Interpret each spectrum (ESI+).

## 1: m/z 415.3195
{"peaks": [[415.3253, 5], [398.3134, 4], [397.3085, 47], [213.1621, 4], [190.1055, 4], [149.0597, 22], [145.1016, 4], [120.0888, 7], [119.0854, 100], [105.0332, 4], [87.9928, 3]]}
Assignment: The ion is C27H43O3+. Class: Steroids and steroid derivatives. Estimated probability 1.00. Retention 351 s.
Annotated peaks: m/z 415.3253 precursor; m/z 397.3085 C27H41O2+; m/z 149.0597 C9H9O2+; m/z 145.1016 C11H13+; m/z 119.0854 C9H11+; m/z 105.0332 C7H5O+

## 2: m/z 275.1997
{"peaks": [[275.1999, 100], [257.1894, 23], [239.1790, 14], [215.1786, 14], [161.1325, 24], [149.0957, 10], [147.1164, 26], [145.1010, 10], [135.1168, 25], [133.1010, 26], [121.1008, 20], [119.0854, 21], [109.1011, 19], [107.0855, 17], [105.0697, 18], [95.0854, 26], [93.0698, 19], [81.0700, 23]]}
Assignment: The ion is C18H27O2+. Estimated probability 1.00. Retention 344 s.
Annotated peaks: m/z 275.1999 precursor; m/z 257.1894 C18H25O+; m/z 239.1790 C18H23+; m/z 215.1786 C16H23+; m/z 161.1325 C12H17+; m/z 149.0957 C10H13O+; m/z 147.1164 C11H15+; m/z 145.1010 C11H13+; m/z 135.1168 C10H15+; m/z 133.1010 C10H13+; m/z 121.1008 C9H13+; m/z 119.0854 C9H11+; m/z 109.1011 C8H13+; m/z 107.0855 C8H11+; m/z 105.0697 C8H9+; m/z 95.0854 C7H11+; m/z 93.0698 C7H9+; m/z 81.0700 C6H9+

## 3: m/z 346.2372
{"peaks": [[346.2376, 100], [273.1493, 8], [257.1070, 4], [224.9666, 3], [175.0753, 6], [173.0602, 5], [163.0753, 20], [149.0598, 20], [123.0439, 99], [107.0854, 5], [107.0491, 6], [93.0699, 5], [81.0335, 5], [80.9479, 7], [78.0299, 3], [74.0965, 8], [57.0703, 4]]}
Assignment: The ion is C21H32NO3+. Class: Phenols. Estimated probability 1.00. Retention 339 s.
Annotated peaks: m/z 346.2376 precursor; m/z 175.0753 C11H11O2+; m/z 173.0602 C11H9O2+; m/z 163.0753 C10H11O2+; m/z 149.0598 C9H9O2+; m/z 123.0439 C7H7O2+; m/z 107.0854 C8H11+; m/z 107.0491 C7H7O+; m/z 93.0699 C7H9+; m/z 81.0335 C5H5O+; m/z 74.0965 C4H12N+; m/z 57.0703 C4H9+

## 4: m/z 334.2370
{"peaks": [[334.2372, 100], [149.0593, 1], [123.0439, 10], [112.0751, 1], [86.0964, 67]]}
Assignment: C20H32NO3+; most likely C20H31NO3 as [M+H]+. No structure assigned. Class: Piperidines. Estimated probability 1.00. Retention 327 s.
Structure candidates for C20H31NO3 [M+H]+, most likely first: O=C(CCCCCCCCc1ccc(O)c(O)c1)N1CCCCC1 (in silico), p=21%; not listed, p=79%
Annotated peaks: m/z 334.2372 precursor; m/z 123.0439 C7H7O2+; m/z 86.0964 C5H12N+

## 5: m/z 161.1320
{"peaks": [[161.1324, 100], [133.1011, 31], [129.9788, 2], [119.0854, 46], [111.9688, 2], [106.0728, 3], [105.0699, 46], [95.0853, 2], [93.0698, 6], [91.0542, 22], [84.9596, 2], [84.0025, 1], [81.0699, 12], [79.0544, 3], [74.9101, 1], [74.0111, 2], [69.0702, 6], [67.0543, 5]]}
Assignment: The ion is C12H17+. Estimated probability 0.99. Retention 343 s.
Annotated peaks: m/z 161.1324 precursor; m/z 133.1011 C10H13+; m/z 119.0854 C9H11+; m/z 105.0699 C8H9+; m/z 93.0698 C7H9+; m/z 91.0542 C7H7+; m/z 81.0699 C6H9+; m/z 79.0544 C6H7+; m/z 69.0702 C5H9+; m/z 67.0543 C5H7+

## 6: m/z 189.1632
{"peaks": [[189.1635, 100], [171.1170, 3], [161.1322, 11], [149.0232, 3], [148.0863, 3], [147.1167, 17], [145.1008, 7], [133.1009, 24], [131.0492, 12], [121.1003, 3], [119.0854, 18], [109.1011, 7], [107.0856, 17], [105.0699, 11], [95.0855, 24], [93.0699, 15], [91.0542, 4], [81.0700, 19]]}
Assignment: The ion is C14H21+. Estimated probability 1.00. Retention 343 s.
Annotated peaks: m/z 189.1635 precursor; m/z 161.1322 C12H17+; m/z 147.1167 C11H15+; m/z 145.1008 C11H13+; m/z 133.1009 C10H13+; m/z 121.1003 C9H13+; m/z 119.0854 C9H11+; m/z 109.1011 C8H13+; m/z 107.0856 C8H11+; m/z 105.0699 C8H9+; m/z 95.0855 C7H11+; m/z 93.0699 C7H9+; m/z 91.0542 C7H7+; m/z 81.0700 C6H9+

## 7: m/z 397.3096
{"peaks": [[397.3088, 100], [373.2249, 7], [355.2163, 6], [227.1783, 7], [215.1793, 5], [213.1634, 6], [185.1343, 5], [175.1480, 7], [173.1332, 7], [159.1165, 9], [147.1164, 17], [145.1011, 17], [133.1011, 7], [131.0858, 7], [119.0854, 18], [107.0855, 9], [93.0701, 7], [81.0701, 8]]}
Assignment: The ion is C27H41O2+. Estimated probability 1.00. Retention 350 s.
Annotated peaks: m/z 397.3088 precursor; m/z 227.1783 C17H23+; m/z 215.1793 C16H23+; m/z 213.1634 C16H21+; m/z 175.1480 C13H19+; m/z 173.1332 C13H17+; m/z 159.1165 C12H15+; m/z 147.1164 C11H15+; m/z 145.1011 C11H13+; m/z 133.1011 C10H13+; m/z 131.0858 C10H11+; m/z 119.0854 C9H11+; m/z 107.0855 C8H11+; m/z 93.0701 C7H9+; m/z 81.0701 C6H9+

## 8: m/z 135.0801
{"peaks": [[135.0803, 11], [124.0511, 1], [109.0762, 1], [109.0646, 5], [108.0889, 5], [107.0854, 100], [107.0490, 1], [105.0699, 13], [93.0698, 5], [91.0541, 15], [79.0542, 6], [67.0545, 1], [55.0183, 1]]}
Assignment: The ion is C9H11O+. Class: Benzene and substituted derivatives. Estimated probability 1.00. Retention 331 s.
Annotated peaks: m/z 135.0803 precursor; m/z 109.0646 C7H9O+; m/z 107.0854 C8H11+; m/z 105.0699 C8H9+; m/z 93.0698 C7H9+; m/z 91.0541 C7H7+; m/z 79.0542 C6H7+

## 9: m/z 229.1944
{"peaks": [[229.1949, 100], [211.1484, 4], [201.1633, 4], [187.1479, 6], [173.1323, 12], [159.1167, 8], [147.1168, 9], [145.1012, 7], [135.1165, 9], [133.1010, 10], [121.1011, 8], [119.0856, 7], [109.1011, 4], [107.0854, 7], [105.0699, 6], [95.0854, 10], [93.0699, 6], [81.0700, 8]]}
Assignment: The ion is C17H25+. Estimated probability 0.99. Retention 344 s.
Annotated peaks: m/z 229.1949 precursor; m/z 201.1633 C15H21+; m/z 187.1479 C14H19+; m/z 173.1323 C13H17+; m/z 159.1167 C12H15+; m/z 147.1168 C11H15+; m/z 145.1012 C11H13+; m/z 135.1165 C10H15+; m/z 133.1010 C10H13+; m/z 121.1011 C9H13+; m/z 119.0856 C9H11+; m/z 109.1011 C8H13+; m/z 107.0854 C8H11+; m/z 105.0699 C8H9+; m/z 95.0854 C7H11+; m/z 93.0699 C7H9+; m/z 81.0700 C6H9+

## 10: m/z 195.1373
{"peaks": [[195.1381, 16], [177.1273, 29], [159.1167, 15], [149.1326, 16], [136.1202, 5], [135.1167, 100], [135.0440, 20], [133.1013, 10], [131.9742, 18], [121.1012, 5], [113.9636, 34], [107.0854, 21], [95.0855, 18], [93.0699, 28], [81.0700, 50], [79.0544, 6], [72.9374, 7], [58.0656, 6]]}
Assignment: C12H19O2+; most likely C12H18O2 as [M+H]+. No structure assigned. Estimated probability 0.96. Retention 344 s.
Annotated peaks: m/z 195.1381 precursor; m/z 177.1273 C12H17O+; m/z 159.1167 C12H15+; m/z 149.1326 C11H17+; m/z 135.1167 C10H15+; m/z 133.1013 C10H13+; m/z 121.1012 C9H13+; m/z 107.0854 C8H11+; m/z 95.0855 C7H11+; m/z 93.0699 C7H9+; m/z 81.0700 C6H9+; m/z 79.0544 C6H7+

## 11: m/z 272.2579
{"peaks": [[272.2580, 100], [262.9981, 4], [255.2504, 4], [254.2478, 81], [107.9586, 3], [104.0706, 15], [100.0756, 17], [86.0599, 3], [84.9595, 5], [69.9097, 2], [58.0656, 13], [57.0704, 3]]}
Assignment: C16H34NO2+; most likely C16H33NO2 as [M+H]+. No structure assigned. Estimated probability 0.78. Retention 307 s.
Structure candidates for C16H33NO2 [M+H]+, most likely first: CCCCCCCCCCCCN1CCOC(O)C1 (in silico), p=11%; not listed, p=89%
Annotated peaks: m/z 272.2580 precursor; m/z 254.2478 C16H32NO+; m/z 104.0706 C4H10NO2+; m/z 100.0756 C5H10NO+; m/z 58.0656 C3H8N+

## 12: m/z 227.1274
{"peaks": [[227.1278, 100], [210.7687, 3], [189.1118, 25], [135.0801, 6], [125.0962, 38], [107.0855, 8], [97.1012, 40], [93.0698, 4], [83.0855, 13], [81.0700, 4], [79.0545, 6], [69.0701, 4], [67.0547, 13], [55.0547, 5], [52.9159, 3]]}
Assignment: The ion is C12H19O4+. Estimated probability 0.99. Retention 335 s.
Annotated peaks: m/z 227.1278 precursor; m/z 189.1118 C9H17O4+; m/z 135.0801 C9H11O+; m/z 125.0962 C8H13O+; m/z 107.0855 C8H11+; m/z 97.1012 C7H13+; m/z 93.0698 C7H9+; m/z 83.0855 C6H11+; m/z 81.0700 C6H9+; m/z 79.0545 C6H7+; m/z 69.0701 C5H9+; m/z 67.0547 C5H7+; m/z 55.0547 C4H7+

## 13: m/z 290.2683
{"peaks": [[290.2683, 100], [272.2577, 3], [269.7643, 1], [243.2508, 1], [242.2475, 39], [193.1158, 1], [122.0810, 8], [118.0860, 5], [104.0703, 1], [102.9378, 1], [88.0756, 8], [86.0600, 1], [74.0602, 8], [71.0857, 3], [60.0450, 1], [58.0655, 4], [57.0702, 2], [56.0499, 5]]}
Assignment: The ion is C16H36NO3+. Class: Organonitrogen compounds. Estimated probability 0.99. Retention 302 s.
Annotated peaks: m/z 290.2683 precursor; m/z 272.2577 C16H34NO2+; m/z 242.2475 C15H32NO+; m/z 122.0810 C4H12NO3+; m/z 118.0860 C5H12NO2+; m/z 88.0756 C4H10NO+; m/z 74.0602 C3H8NO+; m/z 71.0857 C5H11+; m/z 58.0655 C3H8N+; m/z 57.0702 C4H9+; m/z 56.0499 C3H6N+

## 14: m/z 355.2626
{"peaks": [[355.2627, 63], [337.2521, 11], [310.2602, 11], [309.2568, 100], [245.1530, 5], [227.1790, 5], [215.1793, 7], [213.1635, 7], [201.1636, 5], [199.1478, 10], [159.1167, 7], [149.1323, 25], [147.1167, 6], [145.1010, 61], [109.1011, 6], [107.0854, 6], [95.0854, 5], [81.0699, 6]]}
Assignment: The ion is C24H35O2+. Class: Steroids and steroid derivatives. Estimated probability 1.00. Retention 324 s.
Annotated peaks: m/z 355.2627 precursor; m/z 337.2521 C24H33O+; m/z 309.2568 C23H33+; m/z 245.1530 C16H21O2+; m/z 227.1790 C17H23+; m/z 215.1793 C16H23+; m/z 213.1635 C16H21+; m/z 201.1636 C15H21+; m/z 199.1478 C15H19+; m/z 159.1167 C12H15+; m/z 149.1323 C11H17+; m/z 147.1167 C11H15+; m/z 145.1010 C11H13+; m/z 109.1011 C8H13+; m/z 107.0854 C8H11+; m/z 95.0854 C7H11+; m/z 81.0699 C6H9+

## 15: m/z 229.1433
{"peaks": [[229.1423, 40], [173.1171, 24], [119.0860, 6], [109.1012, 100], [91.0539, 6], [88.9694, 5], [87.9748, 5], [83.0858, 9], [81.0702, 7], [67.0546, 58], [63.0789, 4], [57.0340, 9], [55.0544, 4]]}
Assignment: C12H21O4+; most likely C12H20O4 as [M+H]+. No structure assigned. Estimated probability 0.97. Retention 306 s.
Annotated peaks: m/z 229.1423 precursor; m/z 173.1171 C9H17O3+; m/z 119.0860 C9H11+; m/z 109.1012 C8H13+; m/z 91.0539 C7H7+; m/z 83.0858 C6H11+; m/z 81.0702 C6H9+; m/z 67.0546 C5H7+; m/z 57.0340 C3H5O+

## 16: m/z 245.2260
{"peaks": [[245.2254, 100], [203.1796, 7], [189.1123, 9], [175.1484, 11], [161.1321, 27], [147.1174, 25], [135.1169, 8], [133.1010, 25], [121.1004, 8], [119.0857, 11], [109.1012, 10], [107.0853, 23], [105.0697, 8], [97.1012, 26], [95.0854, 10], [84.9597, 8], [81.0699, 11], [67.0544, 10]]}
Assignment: The ion is C18H29+. Estimated probability 1.00. Retention 352 s.
Structure candidates for C18H30O [M+H-H2O]+, most likely first: octadeca-7,9,12,15-tetraen-6-ol, CCC=CCC=CCC=CC=CC(O)CCCCC, p=25%; octadeca-3,6,10,12-tetraen-9-ol, CCC=CCC=CCC(O)C=CC=CCCCCC, p=6%; octadeca-4,6,9,12-tetraen-3-ol, CCCCCC=CCC=CCC=CC=CC(O)CC, p=4%; not listed, p=65%
Annotated peaks: m/z 245.2254 precursor; m/z 203.1796 C15H23+; m/z 175.1484 C13H19+; m/z 161.1321 C12H17+; m/z 147.1174 C11H15+; m/z 135.1169 C10H15+; m/z 133.1010 C10H13+; m/z 121.1004 C9H13+; m/z 119.0857 C9H11+; m/z 109.1012 C8H13+; m/z 107.0853 C8H11+; m/z 105.0697 C8H9+; m/z 97.1012 C7H13+; m/z 95.0854 C7H11+; m/z 81.0699 C6H9+; m/z 67.0544 C5H7+

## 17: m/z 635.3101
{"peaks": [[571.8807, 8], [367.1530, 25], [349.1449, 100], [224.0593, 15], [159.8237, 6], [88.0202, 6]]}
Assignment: Unknown. Retention 310 s.

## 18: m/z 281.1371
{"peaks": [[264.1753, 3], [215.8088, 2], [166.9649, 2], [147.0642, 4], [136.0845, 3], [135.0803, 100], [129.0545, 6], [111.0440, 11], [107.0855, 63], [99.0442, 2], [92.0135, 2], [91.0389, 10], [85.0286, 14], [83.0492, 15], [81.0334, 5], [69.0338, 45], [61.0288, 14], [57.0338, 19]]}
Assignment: The ion is C15H21O5+. Estimated probability 1.00. Retention 331 s.
Structure candidates for C15H22O6 [M+H-H2O]+, most likely first: Cc1ccc(C2OC(CO)C(O)C(C(O)CO)O2)cc1C, p=27%; Cc1ccc(C2OCC(O)C(C(O)C(O)CO)O2)cc1C, p=9%; Cc1ccc(C2OCC(O)C(C(O)C(O)CO)O2)c(C)c1, p=7%; not listed, p=57%
Annotated peaks: m/z 135.0803 C9H11O+; m/z 129.0545 C6H9O3+; m/z 111.0440 C6H7O2+; m/z 107.0855 C8H11+; m/z 91.0389 C3H7O3+; m/z 85.0286 C4H5O2+; m/z 83.0492 C5H7O+; m/z 81.0334 C5H5O+; m/z 69.0338 C4H5O+; m/z 61.0288 C2H5O2+; m/z 57.0338 C3H5O+

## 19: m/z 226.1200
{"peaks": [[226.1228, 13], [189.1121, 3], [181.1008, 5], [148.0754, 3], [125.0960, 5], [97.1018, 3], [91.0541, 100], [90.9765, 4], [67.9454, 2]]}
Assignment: The ion is C15H16NO+. Estimated probability 0.92. Retention 303 s.
Annotated peaks: m/z 226.1228 precursor; m/z 181.1008 C14H13+; m/z 91.0541 C7H7+

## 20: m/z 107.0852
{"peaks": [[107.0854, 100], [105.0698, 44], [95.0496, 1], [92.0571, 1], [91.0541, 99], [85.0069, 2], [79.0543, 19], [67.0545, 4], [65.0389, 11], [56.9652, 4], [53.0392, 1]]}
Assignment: The ion is C8H11+. Estimated probability 1.00. Retention 332 s.
Annotated peaks: m/z 107.0854 precursor; m/z 91.0541 C7H7+; m/z 79.0543 C6H7+; m/z 65.0389 C5H5+

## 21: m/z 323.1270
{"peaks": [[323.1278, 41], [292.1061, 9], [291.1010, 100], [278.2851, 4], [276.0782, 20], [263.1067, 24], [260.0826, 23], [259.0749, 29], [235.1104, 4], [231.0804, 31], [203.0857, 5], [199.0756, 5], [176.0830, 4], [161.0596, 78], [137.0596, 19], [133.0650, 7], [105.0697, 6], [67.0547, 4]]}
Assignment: The ion is C20H19O4+. Estimated probability 1.00. Retention 337 s.
Annotated peaks: m/z 323.1278 precursor; m/z 291.1010 C19H15O3+; m/z 276.0782 C18H12O3+•; m/z 263.1067 C18H15O2+; m/z 260.0826 C18H12O2+•; m/z 259.0749 C18H11O2+; m/z 231.0804 C17H11O+; m/z 203.0857 C16H11+; m/z 199.0756 C13H11O2+; m/z 161.0596 C10H9O2+; m/z 137.0596 C8H9O2+; m/z 133.0650 C9H9O+; m/z 105.0697 C8H9+

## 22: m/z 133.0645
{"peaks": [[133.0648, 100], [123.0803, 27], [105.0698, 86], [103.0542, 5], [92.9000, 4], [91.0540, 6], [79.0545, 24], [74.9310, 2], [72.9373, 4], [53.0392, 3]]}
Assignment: The ion is C9H9O+. Class: Benzene and substituted derivatives. Estimated probability 1.00. Retention 355 s.
Annotated peaks: m/z 133.0648 precursor; m/z 105.0698 C8H9+; m/z 103.0542 C8H7+; m/z 91.0540 C7H7+; m/z 79.0545 C6H7+

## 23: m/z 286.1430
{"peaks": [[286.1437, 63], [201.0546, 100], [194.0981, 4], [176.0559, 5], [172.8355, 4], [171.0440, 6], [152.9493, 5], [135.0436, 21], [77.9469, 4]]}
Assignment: The ion is C17H20NO3+. Class: Benzodioxoles. Estimated probability 1.00. Retention 317 s.
Annotated peaks: m/z 286.1437 precursor; m/z 201.0546 C12H9O3+; m/z 171.0440 C11H7O2+; m/z 135.0436 C8H7O2+

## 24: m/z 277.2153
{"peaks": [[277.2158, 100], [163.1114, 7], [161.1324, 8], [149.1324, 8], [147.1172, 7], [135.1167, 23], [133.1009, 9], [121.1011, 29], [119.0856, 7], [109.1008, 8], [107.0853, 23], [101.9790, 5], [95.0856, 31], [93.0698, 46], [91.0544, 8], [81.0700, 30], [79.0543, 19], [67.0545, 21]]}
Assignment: The ion is C18H29O2+. Class: Fatty Acyls. Estimated probability 1.00. Retention 340 s.
Annotated peaks: m/z 277.2158 precursor; m/z 163.1114 C11H15O+; m/z 161.1324 C12H17+; m/z 149.1324 C11H17+; m/z 147.1172 C11H15+; m/z 135.1167 C10H15+; m/z 133.1009 C10H13+; m/z 121.1011 C9H13+; m/z 119.0856 C9H11+; m/z 109.1008 C8H13+; m/z 107.0853 C8H11+; m/z 95.0856 C7H11+; m/z 93.0698 C7H9+; m/z 91.0544 C7H7+; m/z 81.0700 C6H9+; m/z 79.0543 C6H7+; m/z 67.0545 C5H7+

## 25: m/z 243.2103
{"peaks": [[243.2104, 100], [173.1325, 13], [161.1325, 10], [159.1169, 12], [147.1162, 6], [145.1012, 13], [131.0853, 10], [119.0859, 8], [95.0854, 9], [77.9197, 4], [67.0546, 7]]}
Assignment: The ion is C18H27+. Estimated probability 0.99. Retention 355 s.
Annotated peaks: m/z 243.2104 precursor; m/z 173.1325 C13H17+; m/z 161.1325 C12H17+; m/z 159.1169 C12H15+; m/z 147.1162 C11H15+; m/z 145.1012 C11H13+; m/z 131.0853 C10H11+; m/z 119.0859 C9H11+; m/z 95.0854 C7H11+; m/z 67.0546 C5H7+

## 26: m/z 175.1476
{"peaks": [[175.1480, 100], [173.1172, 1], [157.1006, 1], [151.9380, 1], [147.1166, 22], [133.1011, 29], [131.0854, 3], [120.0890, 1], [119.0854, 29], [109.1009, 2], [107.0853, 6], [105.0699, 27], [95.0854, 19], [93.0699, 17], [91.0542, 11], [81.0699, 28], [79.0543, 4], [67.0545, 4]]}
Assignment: The ion is C13H19+. Estimated probability 1.00. Retention 343 s.
Annotated peaks: m/z 175.1480 precursor; m/z 147.1166 C11H15+; m/z 133.1011 C10H13+; m/z 131.0854 C10H11+; m/z 119.0854 C9H11+; m/z 109.1009 C8H13+; m/z 107.0853 C8H11+; m/z 105.0699 C8H9+; m/z 95.0854 C7H11+; m/z 93.0699 C7H9+; m/z 91.0542 C7H7+; m/z 81.0699 C6H9+; m/z 79.0543 C6H7+; m/z 67.0545 C5H7+

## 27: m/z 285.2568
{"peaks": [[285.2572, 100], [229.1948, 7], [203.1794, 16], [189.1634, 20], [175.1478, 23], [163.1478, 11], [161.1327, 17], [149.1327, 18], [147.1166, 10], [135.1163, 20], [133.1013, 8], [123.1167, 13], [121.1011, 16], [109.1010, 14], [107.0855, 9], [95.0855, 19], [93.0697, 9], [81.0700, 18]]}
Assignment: The ion is C21H33+. Estimated probability 1.00. Retention 353 s.
Structure candidates, most likely first: pregnanediol, CC(O)C1CCC2C3CCC4CC(O)CCC4(C)C3CCC12C as [M+H-2H2O]+, p=46%; 5alpha-pregnene-3beta-ol, C=CC1CCC2C3CCC4CC(O)CCC4(C)C3CCC12C as [M+H-H2O]+, p=4%; not listed, p=50%
Annotated peaks: m/z 285.2572 precursor; m/z 229.1948 C17H25+; m/z 203.1794 C15H23+; m/z 189.1634 C14H21+; m/z 175.1478 C13H19+; m/z 163.1478 C12H19+; m/z 161.1327 C12H17+; m/z 149.1327 C11H17+; m/z 147.1166 C11H15+; m/z 135.1163 C10H15+; m/z 133.1013 C10H13+; m/z 123.1167 C9H15+; m/z 121.1011 C9H13+; m/z 109.1010 C8H13+; m/z 107.0855 C8H11+; m/z 95.0855 C7H11+; m/z 93.0697 C7H9+; m/z 81.0700 C6H9+

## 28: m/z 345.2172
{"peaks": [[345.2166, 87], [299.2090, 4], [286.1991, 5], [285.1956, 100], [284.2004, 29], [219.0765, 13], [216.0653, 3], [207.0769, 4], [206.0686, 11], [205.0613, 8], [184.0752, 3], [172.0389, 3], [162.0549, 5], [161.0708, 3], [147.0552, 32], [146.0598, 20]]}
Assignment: C20H29N2O3+; most likely C20H28N2O3 as [M+H]+. No structure assigned. Estimated probability 0.86. Retention 304 s.
Annotated peaks: m/z 345.2166 precursor; m/z 285.1956 C18H25N2O+; m/z 284.2004 C19H26NO+; m/z 219.0765 C11H11N2O3+; m/z 206.0686 C10H10N2O3+•; m/z 205.0613 C10H9N2O3+; m/z 162.0549 C9H8NO2+; m/z 147.0552 C8H7N2O+; m/z 146.0598 C9H8NO+

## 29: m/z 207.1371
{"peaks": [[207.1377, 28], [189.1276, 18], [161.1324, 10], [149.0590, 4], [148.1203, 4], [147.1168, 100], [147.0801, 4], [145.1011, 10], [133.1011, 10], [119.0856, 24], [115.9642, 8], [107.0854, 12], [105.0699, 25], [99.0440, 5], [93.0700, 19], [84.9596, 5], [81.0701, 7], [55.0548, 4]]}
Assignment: The ion is C13H19O2+. Estimated probability 1.00. Retention 344 s.
Annotated peaks: m/z 207.1377 precursor; m/z 189.1276 C13H17O+; m/z 161.1324 C12H17+; m/z 147.1168 C11H15+; m/z 145.1011 C11H13+; m/z 133.1011 C10H13+; m/z 119.0856 C9H11+; m/z 107.0854 C8H11+; m/z 105.0699 C8H9+; m/z 99.0440 C5H7O2+; m/z 93.0700 C7H9+; m/z 81.0701 C6H9+; m/z 55.0548 C4H7+

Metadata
Species: Homo sapiens
Mass spectrometer: Q Exactive
Study design: Human stool metabolomics from healthy adults sampled at baseline and during sleep restriction or sleep loss. Samples were collected at two visits, with repeated injections of each sample. Blanks, wash runs and a standard mix serve as controls.
Time: visit 2
Treatment: sleep restriction/sleep loss
Extract: ethanol-water (9:1)
Material: stool
Method: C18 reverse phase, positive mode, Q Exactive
Title: ONR Primary - Stool
